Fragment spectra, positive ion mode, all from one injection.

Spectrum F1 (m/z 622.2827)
149.024 26 C8H5O3+
189.055 8 C11H9O3+
193.049 28 C10H9O4+
207.064 13 C11H11O4+
255.086 10 C12H15O6+
265.072 15 C16H11NO3+•
293.137 100 C16H21O5+
295.117 99 C15H19O6+
351.145 10 C21H21NO4+•
355.076 10
Assignment: C31H44NO12+; most likely C31H40O12 as [M+NH4]+. No structure assigned. Likely class: Carboxylic acids and derivatives. tR 957 s.

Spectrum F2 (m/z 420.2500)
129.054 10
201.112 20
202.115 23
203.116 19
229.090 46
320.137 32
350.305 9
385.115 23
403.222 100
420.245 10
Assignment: No annotation. tR 960 s.

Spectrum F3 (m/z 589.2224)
149.023 8 C8H5O3+
150.026 4
193.049 3 C10H9O4+
217.085 4 C13H13O3+
255.084 4 C10H16NaO6+
295.117 3 C15H19O6+
335.148 13 C18H23O6+
375.140 14 C18H24NaO7+
473.140 39 C22H26NaO10+ loss of C6H12O2
589.223 100 C28H38NaO12+ precursor
Assignment: C28H38NaO12+; most likely C28H38O12 as [M+Na]+. No structure assigned. tR 974 s.

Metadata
Source given for the study: environmental samples
Acquired on: LTQ Orbitrap Elite
Material: bulk seawater dissolved organic matter
Extract: solid phase extraction, PPL 200 mg
Data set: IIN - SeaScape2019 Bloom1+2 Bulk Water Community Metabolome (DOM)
